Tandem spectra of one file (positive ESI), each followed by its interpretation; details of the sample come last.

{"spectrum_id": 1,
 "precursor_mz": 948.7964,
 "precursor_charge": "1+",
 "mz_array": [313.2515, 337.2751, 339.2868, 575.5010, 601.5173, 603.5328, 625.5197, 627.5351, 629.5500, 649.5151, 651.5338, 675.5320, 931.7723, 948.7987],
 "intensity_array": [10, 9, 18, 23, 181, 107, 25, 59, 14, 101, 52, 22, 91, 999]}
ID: [M+NH4]+ of TG 58:8, C61H102O6 (rule-based lipid annotation). tR 616 s.

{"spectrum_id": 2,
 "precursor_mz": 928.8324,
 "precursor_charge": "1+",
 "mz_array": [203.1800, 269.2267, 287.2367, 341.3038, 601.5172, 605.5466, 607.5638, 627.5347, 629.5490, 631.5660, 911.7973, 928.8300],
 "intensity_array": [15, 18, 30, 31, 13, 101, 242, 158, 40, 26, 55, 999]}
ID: Fragment formulas: 629.5490 C41H73O4+, 627.5347 C41H71O4+, 607.5638 C39H75O4+, 605.5466 C39H73O4+. The ion is C59H110NO6+. Class: Glycerolipids. (p = 0.99). tR 646 s.

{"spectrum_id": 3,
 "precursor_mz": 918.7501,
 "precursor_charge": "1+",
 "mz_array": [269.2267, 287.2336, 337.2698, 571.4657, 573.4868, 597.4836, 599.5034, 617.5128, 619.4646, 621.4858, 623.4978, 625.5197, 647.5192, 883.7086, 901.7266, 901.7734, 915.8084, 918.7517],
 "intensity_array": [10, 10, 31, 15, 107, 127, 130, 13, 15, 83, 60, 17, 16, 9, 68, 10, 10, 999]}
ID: Assigned ions: 901.7266 C59H97O6+, 625.5197 C41H69O4+, 621.4858 C41H65O4+, 599.5034 C39H67O4+, 597.4836 C39H65O4+, 573.4868 C37H65O4+. triacylglycerol; TG 56:9; C59H96O6; [M+NH4]+. tR 590 s.

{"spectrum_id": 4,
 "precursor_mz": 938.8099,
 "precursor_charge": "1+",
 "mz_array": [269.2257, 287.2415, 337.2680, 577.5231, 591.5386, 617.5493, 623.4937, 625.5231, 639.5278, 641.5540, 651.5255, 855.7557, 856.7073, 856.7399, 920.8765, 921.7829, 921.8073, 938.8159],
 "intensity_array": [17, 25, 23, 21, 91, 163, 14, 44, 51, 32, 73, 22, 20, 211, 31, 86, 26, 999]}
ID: Fragment formulas: 856.7399 C54H98NO6+, 855.7557 C59H99O3+, 641.5540 C42H73O4+, 625.5231 C41H69O4+, 617.5493 C40H73O4+, 269.2257 C20H29+. The ion is C60H108NO6+. Class: Glycerolipids. (p = 0.99). tR 631 s.

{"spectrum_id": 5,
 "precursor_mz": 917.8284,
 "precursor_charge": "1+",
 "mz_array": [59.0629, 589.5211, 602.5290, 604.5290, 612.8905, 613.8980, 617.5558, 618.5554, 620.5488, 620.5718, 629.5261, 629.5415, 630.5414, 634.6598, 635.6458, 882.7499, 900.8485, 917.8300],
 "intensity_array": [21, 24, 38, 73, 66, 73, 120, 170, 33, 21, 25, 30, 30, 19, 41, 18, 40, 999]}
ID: The ion is C57H109N2O6+. Another ion of the same compound would help confirm this. (p = 0.93). tR 638 s.

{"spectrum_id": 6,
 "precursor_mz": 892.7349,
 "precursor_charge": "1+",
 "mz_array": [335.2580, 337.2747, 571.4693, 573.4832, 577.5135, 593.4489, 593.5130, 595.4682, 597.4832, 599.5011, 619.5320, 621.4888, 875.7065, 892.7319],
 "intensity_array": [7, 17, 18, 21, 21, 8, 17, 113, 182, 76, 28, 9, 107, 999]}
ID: Peaks explained: 875.7065 C57H95O6+, 619.5320 C39H71O5+, 599.5011 C39H67O4+, 595.4682 C39H63O4+. Lipid: TG 54:8 (C57H94O6, [M+NH4]+). tR 582 s.

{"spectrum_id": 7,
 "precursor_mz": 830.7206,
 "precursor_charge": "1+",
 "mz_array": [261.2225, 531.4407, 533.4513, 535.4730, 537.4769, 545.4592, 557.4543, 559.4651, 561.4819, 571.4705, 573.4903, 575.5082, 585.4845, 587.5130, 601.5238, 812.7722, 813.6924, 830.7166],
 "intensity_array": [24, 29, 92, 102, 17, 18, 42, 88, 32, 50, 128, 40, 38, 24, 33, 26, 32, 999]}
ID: Fragment formulas: 573.4903 C37H65O4+, 535.4730 C34H63O4+. The ion is C52H96NO6+. Class: Glycerolipids. (p = 0.99). tR 591 s.

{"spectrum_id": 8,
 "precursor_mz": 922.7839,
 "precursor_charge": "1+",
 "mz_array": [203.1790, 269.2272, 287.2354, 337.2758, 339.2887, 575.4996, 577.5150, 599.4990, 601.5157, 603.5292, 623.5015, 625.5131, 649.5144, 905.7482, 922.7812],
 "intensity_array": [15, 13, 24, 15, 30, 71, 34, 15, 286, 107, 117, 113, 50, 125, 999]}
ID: The ion is C59H104NO6+. Class: Glycerolipids. (p = 1.00). tR 612 s.

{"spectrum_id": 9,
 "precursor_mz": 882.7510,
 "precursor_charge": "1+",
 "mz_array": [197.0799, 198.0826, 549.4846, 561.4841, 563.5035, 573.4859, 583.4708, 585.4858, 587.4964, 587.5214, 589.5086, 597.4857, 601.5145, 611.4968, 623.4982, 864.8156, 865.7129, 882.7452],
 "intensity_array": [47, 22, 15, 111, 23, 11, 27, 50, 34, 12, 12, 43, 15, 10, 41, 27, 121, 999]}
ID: Peaks explained: 597.4857 C39H65O4+, 585.4858 C38H65O4+, 561.4841 C36H65O4+, 197.0799 C10H13O4+. Level 4: C56H100NO6+. tR 600 s.

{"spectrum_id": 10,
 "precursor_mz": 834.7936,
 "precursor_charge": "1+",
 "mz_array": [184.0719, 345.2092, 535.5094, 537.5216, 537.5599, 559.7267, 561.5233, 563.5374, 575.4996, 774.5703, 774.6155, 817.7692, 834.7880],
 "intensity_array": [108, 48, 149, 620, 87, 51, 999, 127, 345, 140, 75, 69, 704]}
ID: Fragments: 561.5233 C37H69O3+, 537.5216 C35H69O3+, 535.5094 C35H67O3+. Ion C53H104NO5+, likely [M+NH4]+ of C53H100O5; structure open. (p = 0.98). tR 645 s.

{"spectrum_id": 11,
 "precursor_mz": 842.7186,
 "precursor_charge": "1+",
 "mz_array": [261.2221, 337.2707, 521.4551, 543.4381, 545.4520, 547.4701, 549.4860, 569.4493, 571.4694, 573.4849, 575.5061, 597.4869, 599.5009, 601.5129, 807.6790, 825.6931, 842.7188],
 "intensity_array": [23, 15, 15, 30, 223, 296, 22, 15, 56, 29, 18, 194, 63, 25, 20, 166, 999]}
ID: Fragments: 825.6931 C53H93O6+, 599.5009 C39H67O4+, 597.4869 C39H65O4+, 547.4701 C35H63O4+. Level 3: TG 50:5 | C53H92O6 | [M+NH4]+. Only the total of carbons and double bonds is known. tR 586 s.

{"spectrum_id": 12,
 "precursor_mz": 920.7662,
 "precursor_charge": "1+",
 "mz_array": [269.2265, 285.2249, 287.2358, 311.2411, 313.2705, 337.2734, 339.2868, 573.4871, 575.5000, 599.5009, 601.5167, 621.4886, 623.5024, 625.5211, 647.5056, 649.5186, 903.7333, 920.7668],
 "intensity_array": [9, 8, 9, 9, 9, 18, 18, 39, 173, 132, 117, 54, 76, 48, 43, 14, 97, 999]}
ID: Assigned ions: 623.5024 C41H67O4+, 601.5167 C39H69O4+, 599.5009 C39H67O4+, 575.5000 C37H67O4+. The ion is C59H102NO6+. Class: Glycerolipids. (p = 1.00). tR 602 s.

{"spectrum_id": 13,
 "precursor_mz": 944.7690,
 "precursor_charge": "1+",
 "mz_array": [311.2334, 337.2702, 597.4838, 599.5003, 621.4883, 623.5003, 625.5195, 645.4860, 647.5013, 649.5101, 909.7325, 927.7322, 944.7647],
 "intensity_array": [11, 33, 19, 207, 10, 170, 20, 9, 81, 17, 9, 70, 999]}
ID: Fragment formulas: 647.5013 C43H67O4+, 625.5195 C41H69O4+, 623.5003 C41H67O4+, 599.5003 C39H67O4+. The ion is C61H102NO6+. Class: Glycerolipids. (p = 1.00). tR 595 s.

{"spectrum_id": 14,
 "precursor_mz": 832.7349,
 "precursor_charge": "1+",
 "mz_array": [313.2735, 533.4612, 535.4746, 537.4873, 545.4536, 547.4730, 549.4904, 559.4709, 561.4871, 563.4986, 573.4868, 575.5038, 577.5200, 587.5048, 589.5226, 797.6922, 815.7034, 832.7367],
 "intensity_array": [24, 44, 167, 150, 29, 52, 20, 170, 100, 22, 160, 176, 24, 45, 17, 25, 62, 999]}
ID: Fragments: 575.5038 C37H67O4+, 559.4709 C36H63O4+. The ion is C52H98NO6+. Class: Glycerolipids. (p = 1.00). tR 604 s.

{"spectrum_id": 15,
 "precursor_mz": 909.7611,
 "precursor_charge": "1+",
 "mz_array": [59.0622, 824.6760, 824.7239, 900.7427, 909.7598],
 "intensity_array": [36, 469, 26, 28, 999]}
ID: The ion is C57H101N2O6+. Another ion of the same compound would help confirm this. (p = 0.95). tR 592 s.

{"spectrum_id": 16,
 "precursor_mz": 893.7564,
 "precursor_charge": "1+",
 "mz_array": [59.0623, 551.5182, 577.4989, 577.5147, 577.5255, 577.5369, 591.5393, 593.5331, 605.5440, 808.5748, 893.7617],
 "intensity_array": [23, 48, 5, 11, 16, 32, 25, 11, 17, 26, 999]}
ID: Ion formula probably C56H102NaO6+. tR 633 s.

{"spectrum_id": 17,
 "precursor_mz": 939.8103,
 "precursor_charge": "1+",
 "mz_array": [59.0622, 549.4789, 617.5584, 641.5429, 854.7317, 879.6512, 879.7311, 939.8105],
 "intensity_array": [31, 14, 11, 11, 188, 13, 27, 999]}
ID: The ion is C59H107N2O6+. Another ion of the same compound would help confirm this. (p = 0.94). tR 619 s.

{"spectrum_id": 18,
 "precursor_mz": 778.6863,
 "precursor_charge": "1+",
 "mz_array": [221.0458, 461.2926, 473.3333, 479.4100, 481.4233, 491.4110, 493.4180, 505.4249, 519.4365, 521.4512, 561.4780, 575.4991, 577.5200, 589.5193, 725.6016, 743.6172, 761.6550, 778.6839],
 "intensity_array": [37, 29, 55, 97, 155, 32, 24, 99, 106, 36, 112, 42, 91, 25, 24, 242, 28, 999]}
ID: Main product ions: 505.4249 C32H57O4+, 481.4233 C30H57O4+. Level 4: C48H92NO6+. tR 584 s.

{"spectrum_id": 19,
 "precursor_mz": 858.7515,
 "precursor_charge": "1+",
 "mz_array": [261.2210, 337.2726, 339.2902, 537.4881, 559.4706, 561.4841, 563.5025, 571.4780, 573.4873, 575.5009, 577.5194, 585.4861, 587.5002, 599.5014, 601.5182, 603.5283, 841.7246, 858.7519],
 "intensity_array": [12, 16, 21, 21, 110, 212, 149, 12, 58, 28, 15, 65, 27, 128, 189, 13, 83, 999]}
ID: Peaks explained: 841.7246 C54H97O6+, 601.5182 C39H69O4+, 599.5014 C39H67O4+, 563.5025 C36H67O4+, 561.4841 C36H65O4+, 559.4706 C36H63O4+. Lipid: TG 51:4 (C54H96O6, [M+NH4]+). tR 608 s.

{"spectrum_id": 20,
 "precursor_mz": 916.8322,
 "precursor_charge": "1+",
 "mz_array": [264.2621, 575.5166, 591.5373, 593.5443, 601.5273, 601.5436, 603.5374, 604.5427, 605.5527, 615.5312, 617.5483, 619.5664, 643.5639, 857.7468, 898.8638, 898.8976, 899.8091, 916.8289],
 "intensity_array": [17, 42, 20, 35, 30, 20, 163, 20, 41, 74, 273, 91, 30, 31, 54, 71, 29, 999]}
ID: Main product ions: 619.5664 C40H75O4+, 617.5483 C40H73O4+, 615.5312 C40H71O4+, 603.5374 C39H71O4+. [M+NH4]+ of TG 55:3, C58H106O6 (rule-based lipid annotation). tR 648 s.

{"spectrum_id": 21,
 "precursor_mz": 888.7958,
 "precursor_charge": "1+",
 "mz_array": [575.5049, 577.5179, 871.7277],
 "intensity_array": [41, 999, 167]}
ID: Ion C56H106NO6+, likely [M+NH4]+ of C56H102O6; structure open. (p = 0.91). tR 597 s.

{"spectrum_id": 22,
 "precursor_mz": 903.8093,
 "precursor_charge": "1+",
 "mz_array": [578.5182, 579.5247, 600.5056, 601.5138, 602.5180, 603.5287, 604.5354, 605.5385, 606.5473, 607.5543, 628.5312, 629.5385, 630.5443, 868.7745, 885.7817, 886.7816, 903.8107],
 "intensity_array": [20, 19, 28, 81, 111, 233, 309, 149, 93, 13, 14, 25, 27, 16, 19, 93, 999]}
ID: Ion formula probably C56H107N2O6+. Another ion of the same compound would help confirm this. (p = 0.75). tR 628 s.

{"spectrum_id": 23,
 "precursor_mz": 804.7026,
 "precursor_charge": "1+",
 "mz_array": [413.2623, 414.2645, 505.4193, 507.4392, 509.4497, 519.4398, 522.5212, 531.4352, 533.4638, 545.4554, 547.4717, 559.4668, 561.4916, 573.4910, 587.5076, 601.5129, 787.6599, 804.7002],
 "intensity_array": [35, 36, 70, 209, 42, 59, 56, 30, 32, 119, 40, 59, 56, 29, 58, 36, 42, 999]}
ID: Main product ions: 587.5076 C38H67O4+, 545.4554 C35H61O4+, 519.4398 C33H59O4+, 507.4392 C32H59O4+. Formula only (level 4): ion C50H94NO6+; adduct uncertain. tR 586 s.

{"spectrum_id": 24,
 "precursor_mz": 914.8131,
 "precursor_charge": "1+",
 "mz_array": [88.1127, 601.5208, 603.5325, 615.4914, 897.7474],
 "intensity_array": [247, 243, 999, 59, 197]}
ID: Fragment formulas: 603.5325 C39H71O4+, 601.5208 C39H69O4+. The ion is C58H108NO6+. Class: Glycerolipids. (p = 0.99). tR 597 s.

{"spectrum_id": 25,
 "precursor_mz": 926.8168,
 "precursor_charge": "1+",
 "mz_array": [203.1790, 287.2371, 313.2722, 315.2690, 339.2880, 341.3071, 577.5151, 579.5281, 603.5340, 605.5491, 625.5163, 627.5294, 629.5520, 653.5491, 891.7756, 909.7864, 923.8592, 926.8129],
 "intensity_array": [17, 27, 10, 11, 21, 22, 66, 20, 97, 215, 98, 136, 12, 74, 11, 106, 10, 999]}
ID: Main product ions: 909.7864 C59H105O6+, 625.5163 C41H69O4+, 605.5491 C39H73O4+, 603.5340 C39H71O4+. triacylglycerol; TG 56:5; C59H104O6; [M+NH4]+. Sum composition; the individual chains are not resolved. tR 633 s.

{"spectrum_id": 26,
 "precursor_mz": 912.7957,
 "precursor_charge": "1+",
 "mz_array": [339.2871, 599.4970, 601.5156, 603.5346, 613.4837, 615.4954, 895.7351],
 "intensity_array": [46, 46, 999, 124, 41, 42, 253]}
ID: Fragments: 615.4954 C39H67O5+, 613.4837 C39H65O5+, 603.5346 C39H71O4+, 601.5156 C39H69O4+, 339.2871 C21H39O3+. Ion C58H106NO6+, likely [M+NH4]+ of C58H102O6; structure open. Class: Glycerolipids. (p = 0.98). tR 587 s.

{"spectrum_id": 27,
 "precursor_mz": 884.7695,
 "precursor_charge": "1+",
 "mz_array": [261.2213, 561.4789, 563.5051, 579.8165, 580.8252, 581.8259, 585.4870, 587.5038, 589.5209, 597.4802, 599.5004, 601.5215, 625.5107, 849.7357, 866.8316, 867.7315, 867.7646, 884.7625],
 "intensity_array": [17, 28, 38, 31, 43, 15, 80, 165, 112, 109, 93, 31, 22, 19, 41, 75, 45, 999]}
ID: Assigned ions: 599.5004 C39H67O4+, 589.5209 C38H69O4+, 587.5038 C38H67O4+, 585.4870 C38H65O4+. Precursor ion composition C56H102NO6+; no structure assigned. tR 610 s.

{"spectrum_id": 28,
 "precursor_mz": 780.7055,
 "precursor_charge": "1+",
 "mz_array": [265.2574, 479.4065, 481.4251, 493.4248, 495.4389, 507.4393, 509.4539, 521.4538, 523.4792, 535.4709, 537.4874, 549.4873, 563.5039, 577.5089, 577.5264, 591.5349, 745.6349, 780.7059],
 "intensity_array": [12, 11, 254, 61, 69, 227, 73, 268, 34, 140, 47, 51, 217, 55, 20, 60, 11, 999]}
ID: Assigned ions: 563.5039 C36H67O4+, 521.4538 C33H61O4+, 507.4393 C32H59O4+, 481.4251 C30H57O4+. The ion is C48H94NO6+. (p = 1.00). tR 596 s.

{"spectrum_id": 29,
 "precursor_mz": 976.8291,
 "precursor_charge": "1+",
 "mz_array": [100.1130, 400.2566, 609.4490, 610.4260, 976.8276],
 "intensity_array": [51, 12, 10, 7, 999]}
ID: Fragments: 609.4490 C39H61O5+, 100.1130 C6H14N+. The ion is C63H110NO6+. (p = 0.93). tR 595 s.

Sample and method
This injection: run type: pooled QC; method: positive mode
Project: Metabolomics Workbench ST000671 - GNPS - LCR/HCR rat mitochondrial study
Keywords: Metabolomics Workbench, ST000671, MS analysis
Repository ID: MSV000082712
